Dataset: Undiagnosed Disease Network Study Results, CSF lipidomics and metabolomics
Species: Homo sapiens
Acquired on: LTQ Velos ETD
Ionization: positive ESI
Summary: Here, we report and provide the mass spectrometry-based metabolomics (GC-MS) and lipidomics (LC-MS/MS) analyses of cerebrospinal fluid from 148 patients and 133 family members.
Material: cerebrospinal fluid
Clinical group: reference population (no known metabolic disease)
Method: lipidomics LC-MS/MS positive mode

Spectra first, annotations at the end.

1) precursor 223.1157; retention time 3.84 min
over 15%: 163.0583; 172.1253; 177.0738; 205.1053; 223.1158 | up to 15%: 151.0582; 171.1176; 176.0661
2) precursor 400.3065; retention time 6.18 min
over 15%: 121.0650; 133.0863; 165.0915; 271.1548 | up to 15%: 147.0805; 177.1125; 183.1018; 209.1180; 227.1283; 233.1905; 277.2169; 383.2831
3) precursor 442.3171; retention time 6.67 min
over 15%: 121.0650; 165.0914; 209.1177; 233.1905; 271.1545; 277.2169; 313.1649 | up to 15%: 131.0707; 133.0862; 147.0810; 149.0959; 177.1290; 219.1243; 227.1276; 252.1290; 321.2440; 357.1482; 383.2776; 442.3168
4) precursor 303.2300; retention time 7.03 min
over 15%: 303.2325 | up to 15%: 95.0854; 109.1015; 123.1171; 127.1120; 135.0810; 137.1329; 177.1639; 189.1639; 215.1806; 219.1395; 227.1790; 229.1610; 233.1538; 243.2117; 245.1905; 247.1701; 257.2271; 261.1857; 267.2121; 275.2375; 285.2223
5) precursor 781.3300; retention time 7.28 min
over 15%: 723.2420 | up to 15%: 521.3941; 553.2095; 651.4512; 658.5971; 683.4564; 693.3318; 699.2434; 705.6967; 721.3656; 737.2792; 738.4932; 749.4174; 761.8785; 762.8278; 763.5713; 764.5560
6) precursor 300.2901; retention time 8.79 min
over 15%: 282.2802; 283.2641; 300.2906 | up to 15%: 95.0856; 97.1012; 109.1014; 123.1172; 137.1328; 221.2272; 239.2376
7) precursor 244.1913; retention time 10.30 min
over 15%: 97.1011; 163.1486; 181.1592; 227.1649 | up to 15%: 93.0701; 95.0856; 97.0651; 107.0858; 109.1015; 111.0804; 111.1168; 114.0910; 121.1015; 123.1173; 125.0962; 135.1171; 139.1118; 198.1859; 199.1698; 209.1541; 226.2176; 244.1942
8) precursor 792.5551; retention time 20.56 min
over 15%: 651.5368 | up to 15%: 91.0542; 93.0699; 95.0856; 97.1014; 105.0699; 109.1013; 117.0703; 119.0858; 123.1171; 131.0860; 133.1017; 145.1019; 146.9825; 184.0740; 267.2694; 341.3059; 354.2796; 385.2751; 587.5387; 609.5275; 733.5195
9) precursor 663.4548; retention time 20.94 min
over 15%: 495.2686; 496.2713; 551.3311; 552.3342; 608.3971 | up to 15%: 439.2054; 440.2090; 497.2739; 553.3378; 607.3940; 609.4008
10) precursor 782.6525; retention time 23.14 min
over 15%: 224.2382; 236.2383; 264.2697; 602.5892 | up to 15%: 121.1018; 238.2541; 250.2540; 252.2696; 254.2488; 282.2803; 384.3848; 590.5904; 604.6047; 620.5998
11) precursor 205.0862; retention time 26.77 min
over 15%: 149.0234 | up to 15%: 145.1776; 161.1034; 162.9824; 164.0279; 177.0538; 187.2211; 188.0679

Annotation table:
1 (223.1157): C13H19OS+; most likely C13H18OS as [M+H]+. No structure assigned. Class: Thiophenols.
Annotated peaks: 223.1158 C13H19OS+ (precursor); 205.1053 C13H17S+; 177.0738 C11H13S+; 163.0583 C10H11S+; 151.0582 C9H11S+
2 (400.3065): Ion formula C22H42NO5+; adduct and structure open.
Annotated peaks: 271.1548 C14H23O5+; 209.1180 C12H17O3+; 183.1018 C10H15O3+; 165.0915 C10H13O2+; 147.0805 C10H11O+; 121.0650 C8H9O+
3 (442.3171): C24H44NO6+; most likely C24H40O6 as [M+NH4]+. No structure assigned. Class: Benzene and substituted derivatives.
Annotated peaks: 442.3168 C24H44NO6+ (precursor); 313.1649 C16H25O6+; 277.2169 C18H29O2+; 271.1545 C14H23O5+; 233.1905 C16H25O+; 219.1243 C10H19O5+; 209.1177 C12H17O3+; 165.0914 C10H13O2+; 147.0810 C10H11O+; 131.0707 C6H11O3+; 121.0650 C8H9O+
4 (303.2300): Best ion formula, uncertain: C20H31O2+.
Annotated peaks: 303.2325 C20H31O2+ (precursor); 285.2223 C20H29O+; 275.2375 C19H31O+; 267.2121 C20H27+; 261.1857 C17H25O2+; 257.2271 C19H29+; 247.1701 C16H23O2+; 245.1905 C17H25O+; 243.2117 C18H27+; 233.1538 C15H21O2+; 229.1610 C16H21O+; 227.1790 C17H23+; 219.1395 C14H19O2+; 215.1806 C16H23+; 189.1639 C14H21+; 177.1639 C13H21+; 137.1329 C10H17+; 135.0810 C9H11O+; 127.1120 C8H15O+; 123.1171 C9H15+; 109.1015 C8H13+; 95.0854 C7H11+
5 (781.3300): Unknown.
6 (300.2901): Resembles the [M+H]+ spectrum of Myristoyl Ethanolamide (CCCCCCCCCCCCCC(=O)NCCO, m/z 272.2584); the precursor differs by +C2H4. Likely C18H37NO2, observed as [M+H]+. Suggests C2H4 more (chain two carbons longer, or two methyls). The scaffold is a hypothesis.
Annotated peaks: 300.2906 C18H38NO2+ (precursor); 283.2641 C18H35O2+; 282.2802 C18H36NO+; 239.2376 C16H31O+; 137.1328 C10H17+; 123.1172 C9H15+; 109.1014 C8H13+; 97.1012 C7H13+; 95.0856 C7H11+
7 (244.1913): Ion formula C13H26NO3+; adduct and structure open.
Annotated peaks: 227.1649 C13H23O3+; 198.1859 C12H24NO+; 181.1592 C12H21O+; 163.1486 C12H19+; 121.1015 C9H13+; 111.1168 C8H15+; 111.0804 C7H11O+; 107.0858 C8H11+; 97.1011 C7H13+; 95.0856 C7H11+
8 (792.5551): Ion formula C45H79NO8P+; adduct and structure open. Class: Glycerophospholipids.
Annotated peaks: 733.5195 C43H74O7P+; 651.5368 C43H71O4+; 341.3059 C21H41O3+; 267.2694 C18H35O+; 184.0740 C5H15NO4P+; 145.1019 C11H13+; 131.0860 C10H11+; 119.0858 C9H11+; 117.0703 C9H9+; 109.1013 C8H13+; 105.0699 C8H9+; 95.0856 C7H11+; 93.0699 C7H9+; 91.0542 C7H7+
9 (663.4548): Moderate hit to Tris(2,4-di-tert-butylphenyl)phosphate, CC(C)(C)c1ccc(OP(=O)(Oc2ccc(C(C)(C)C)cc2C(C)(C)C)Oc2ccc(C(C)(C)C)cc2C(C)(C)C)c(C(C)(C)C)c1; C42H63O4P as [M+H]+. The formula is firmer than the structure. (Organic phosphoric acids and derivatives).
Annotated peaks: 607.3940 C38H56O4P+; 551.3311 C34H48O4P+; 495.2686 C30H40O4P+; 439.2054 C26H32O4P+
10 (782.6525): Lipid: HexCer 40:2;O2 (C46H87NO8, [M+H]+). Only the total of carbons and double bonds is known.
Annotated peaks: 620.5998 C40H78NO3+; 604.6047 C40H78NO2+; 602.5892 C40H76NO2+; 590.5904 C39H76NO2+; 282.2803 C18H36NO+; 264.2697 C18H34N+; 254.2488 C16H32NO+; 252.2696 C17H34N+; 250.2540 C17H32N+; 236.2383 C16H30N+; 224.2382 C15H30N+
11 (205.0862): Ion formula C12H13O3+; adduct and structure open.
Annotated peaks: 149.0234 C8H5O3+
